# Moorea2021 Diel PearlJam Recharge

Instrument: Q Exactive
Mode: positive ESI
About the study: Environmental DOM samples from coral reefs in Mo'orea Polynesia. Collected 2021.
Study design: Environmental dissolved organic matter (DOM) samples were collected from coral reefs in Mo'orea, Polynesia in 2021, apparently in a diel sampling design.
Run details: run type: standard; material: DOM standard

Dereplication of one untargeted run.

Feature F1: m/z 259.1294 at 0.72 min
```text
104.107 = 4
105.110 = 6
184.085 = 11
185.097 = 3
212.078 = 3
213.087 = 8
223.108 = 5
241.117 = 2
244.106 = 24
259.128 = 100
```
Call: C11H19N2O5+; most likely C11H18N2O5 as [M+H]+. No structure assigned. Confidence 0.95.
Peak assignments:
m/z 104.107 C5H14NO+ (C6H5NO4 lost)
m/z 184.085 C8H12N2O3+•
m/z 213.087 C9H13N2O4+ (C2H6O lost)
m/z 223.108 C11H15N2O3+ (2 H2O lost)
m/z 244.106 C10H16N2O5+•
m/z 259.128 precursor
Possible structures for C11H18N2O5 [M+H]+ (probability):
aplysiapalythine C, CN=C1CC(O)(CO)CC(NCC(=O)O)=C1OC, p=29%
COC1=C(NC=C(O)CO)CC(O)(CO)CC1=N (in silico), p=6%
none of these, p=65%

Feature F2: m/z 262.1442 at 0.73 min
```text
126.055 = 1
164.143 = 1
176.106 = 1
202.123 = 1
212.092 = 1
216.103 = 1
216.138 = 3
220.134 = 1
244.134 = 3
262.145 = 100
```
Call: Composition C15H20NO3+; not identified further. Confidence 0.97.
Peak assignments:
m/z 126.055 C6H8NO2+ (C9H12O lost)
m/z 164.143 C11H18N+ (C4H2O3 lost)
m/z 176.106 C11H14NO+ (C4H6O2 lost)
m/z 202.123 C13H16NO+ (C2H4O2 lost)
m/z 216.103 C13H14NO2+ (C2H6O lost)
m/z 216.138 C14H18NO+ (CH2O2 lost)
m/z 220.134 C13H18NO2+ (C2H2O lost)
m/z 244.134 C15H18NO2+ (H2O lost)
m/z 262.145 precursor
Possible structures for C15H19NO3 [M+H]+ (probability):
O=C1C=C2C(CCN3C(=O)CC4CCCCC243)CO1, p=37%
O=C1C=C2CCN3C(=O)CC4CCCCC43C2CO1, p=9%
CC1=C2CC34OC3(C)CC3NC34C(C)CC2OC1=O, p=7%
none of these, p=47%

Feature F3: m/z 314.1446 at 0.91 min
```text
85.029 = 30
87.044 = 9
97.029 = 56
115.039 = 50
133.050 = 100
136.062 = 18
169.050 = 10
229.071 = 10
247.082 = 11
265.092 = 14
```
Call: C11H24NO9+; most likely C11H20O9 as [M+NH4]+. No structure assigned. Likely class: Organooxygen compounds. Confidence 0.98.
Peak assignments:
m/z 85.029 C4H5O2+
m/z 87.044 C4H7O2+
m/z 97.029 C5H5O2+
m/z 115.039 C5H7O3+ (C6H17NO6 lost)
m/z 133.050 C5H9O4+ (C6H15NO5 lost)
m/z 169.050 C8H9O4+ (C3H15NO5 lost)
m/z 229.071 C10H13O6+ (CH11NO3 lost)
m/z 247.082 C10H15O7+ (CH9NO2 lost)
m/z 265.092 C10H17O8+ (CH7NO lost)

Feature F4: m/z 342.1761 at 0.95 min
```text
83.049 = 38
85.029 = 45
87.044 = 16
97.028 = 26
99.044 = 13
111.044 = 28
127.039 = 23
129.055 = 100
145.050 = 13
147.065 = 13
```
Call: C13H28NO9+; most likely C13H24O9 as [M+NH4]+. No structure assigned. Confidence 0.99.
Peak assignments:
m/z 83.049 C5H7O+
m/z 85.029 C4H5O2+
m/z 87.044 C4H7O2+
m/z 97.028 C5H5O2+
m/z 99.044 C5H7O2+
m/z 111.044 C6H7O2+
m/z 127.039 C6H7O3+
m/z 129.055 C6H9O3+
m/z 145.050 C6H9O4+ (C7H19NO5 lost)
m/z 147.065 C6H11O4+ (C7H17NO5 lost)

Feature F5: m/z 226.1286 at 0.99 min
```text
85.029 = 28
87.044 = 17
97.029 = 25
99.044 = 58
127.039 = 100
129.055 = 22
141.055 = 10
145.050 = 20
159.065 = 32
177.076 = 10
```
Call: C8H20NO6+; most likely C8H16O6 as [M+NH4]+. No structure assigned. Likely class: Organooxygen compounds. Confidence 0.98.
Peak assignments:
m/z 85.029 C4H5O2+ (C4H15NO4 lost)
m/z 87.044 C4H7O2+ (C4H13NO4 lost)
m/z 97.029 C5H5O2+ (C3H15NO4 lost)
m/z 99.044 C5H7O2+ (C3H13NO4 lost)
m/z 127.039 C6H7O3+ (C2H13NO3 lost)
m/z 129.055 C6H9O3+ (C2H11NO3 lost)
m/z 141.055 C7H9O3+ (CH11NO3 lost)
m/z 145.050 C6H9O4+ (C2H11NO2 lost)
m/z 159.065 C7H11O4+ (CH9NO2 lost)
m/z 177.076 C7H13O5+ (CH7NO lost)

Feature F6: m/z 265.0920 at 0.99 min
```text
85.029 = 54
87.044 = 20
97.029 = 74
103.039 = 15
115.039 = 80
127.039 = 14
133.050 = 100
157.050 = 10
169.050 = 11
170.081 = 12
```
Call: Composition C10H17O8+; not identified further. Confidence 0.99.
Peak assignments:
m/z 85.029 C4H5O2+ (C6H12O6 lost)
m/z 87.044 C4H7O2+ (C6H10O6 lost)
m/z 97.029 C5H5O2+ (C5H12O6 lost)
m/z 103.039 C4H7O3+ (C6H10O5 lost)
m/z 115.039 C5H7O3+ (C5H10O5 lost)
m/z 127.039 C6H7O3+ (C4H10O5 lost)
m/z 133.050 C5H9O4+ (C5H8O4 lost)
m/z 157.050 C7H9O4+ (C3H8O4 lost)
m/z 169.050 C8H9O4+ (C2H8O4 lost)

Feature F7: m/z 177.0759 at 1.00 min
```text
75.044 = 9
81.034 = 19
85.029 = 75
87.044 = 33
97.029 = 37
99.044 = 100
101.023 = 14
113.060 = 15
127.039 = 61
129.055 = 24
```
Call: Composition C7H13O5+; not identified further. May be an in-source fragment. Confidence 1.00.
Peak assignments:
m/z 75.044 C3H7O2+ (C4H6O3 lost)
m/z 81.034 C5H5O+ (C2H8O4 lost)
m/z 85.029 C4H5O2+ (C3H8O3 lost)
m/z 87.044 C4H7O2+ (C3H6O3 lost)
m/z 97.029 C5H5O2+ (C2H8O3 lost)
m/z 99.044 C5H7O2+ (C2H6O3 lost)
m/z 101.023 C4H5O3+ (C3H8O2 lost)
m/z 113.060 C6H9O2+ (CH2O2 + H2O lost)
m/z 127.039 C6H7O3+ (CH6O2 lost)
m/z 129.055 C6H9O3+ (CH4O2 lost)

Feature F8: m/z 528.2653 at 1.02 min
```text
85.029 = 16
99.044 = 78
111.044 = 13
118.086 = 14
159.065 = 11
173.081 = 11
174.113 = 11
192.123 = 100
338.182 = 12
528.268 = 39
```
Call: C22H42NO13+; most likely C22H41NO13 as [M+H]+. No structure assigned. Likely class: Organooxygen compounds. Confidence 0.94.
Peak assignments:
m/z 85.029 C4H5O2+
m/z 99.044 C5H7O2+
m/z 111.044 C6H7O2+
m/z 118.086 C5H12NO2+
m/z 159.065 C7H11O4+
m/z 173.081 C8H13O4+
m/z 174.113 C8H16NO3+
m/z 192.123 C8H18NO4+
m/z 338.182 C14H28NO8+ (C8H14O5 lost)
m/z 528.268 precursor

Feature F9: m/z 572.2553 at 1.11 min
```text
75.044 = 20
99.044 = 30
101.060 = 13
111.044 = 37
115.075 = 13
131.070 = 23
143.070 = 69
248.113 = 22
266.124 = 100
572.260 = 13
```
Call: Tentative composition C23H42NO15+. Confidence 0.67.
Peak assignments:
m/z 75.044 C3H7O2+
m/z 99.044 C5H7O2+
m/z 101.060 C5H9O2+
m/z 111.044 C6H7O2+
m/z 115.075 C6H11O2+
m/z 131.070 C6H11O3+
m/z 143.070 C7H11O3+
m/z 248.113 C10H18NO6+
m/z 266.124 C10H20NO7+
m/z 572.260 precursor

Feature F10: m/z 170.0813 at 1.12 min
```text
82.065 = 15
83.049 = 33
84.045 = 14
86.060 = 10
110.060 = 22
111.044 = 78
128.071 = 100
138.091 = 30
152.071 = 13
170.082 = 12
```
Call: Composition C8H12NO3+; not identified further. May be an in-source fragment. Confidence 1.00.
Peak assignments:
m/z 82.065 C5H8N+ (C3H4O3 lost)
m/z 83.049 C5H7O+ (C3H5NO2 lost)
m/z 84.045 C4H6NO+ (C4H6O2 lost)
m/z 86.060 C4H8NO+ (C4H4O2 lost)
m/z 110.060 C6H8NO+ (C2H4O2 lost)
m/z 111.044 C6H7O2+ (C2H5NO lost)
m/z 128.071 C6H10NO2+ (C2H2O lost)
m/z 152.071 C8H10NO2+ (H2O lost)
m/z 170.082 precursor

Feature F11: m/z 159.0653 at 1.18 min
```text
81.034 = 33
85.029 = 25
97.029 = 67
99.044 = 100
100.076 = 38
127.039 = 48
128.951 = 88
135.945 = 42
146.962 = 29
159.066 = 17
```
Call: Composition C7H11O4+; not identified further. May be an in-source fragment. Confidence 1.00.
Peak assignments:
m/z 81.034 C5H5O+ (C2H6O3 lost)
m/z 85.029 C4H5O2+ (C3H6O2 lost)
m/z 97.029 C5H5O2+ (C2H6O2 lost)
m/z 99.044 C5H7O2+ (C2H4O2 lost)
m/z 127.039 C6H7O3+ (CH4O lost)
m/z 159.066 precursor

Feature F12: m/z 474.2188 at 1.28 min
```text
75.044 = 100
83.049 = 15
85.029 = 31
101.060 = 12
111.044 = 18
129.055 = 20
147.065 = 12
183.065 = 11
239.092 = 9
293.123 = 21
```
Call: C18H36NO13+; most likely C18H32O13 as [M+NH4]+. No structure assigned. Confidence 1.00.
Peak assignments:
m/z 75.044 C3H7O2+
m/z 83.049 C5H7O+
m/z 85.029 C4H5O2+
m/z 101.060 C5H9O2+
m/z 111.044 C6H7O2+
m/z 129.055 C6H9O3+
m/z 147.065 C6H11O4+
m/z 183.065 C9H11O4+
m/z 239.092 C12H15O5+
m/z 293.123 C12H21O8+ (C6H15NO5 lost)
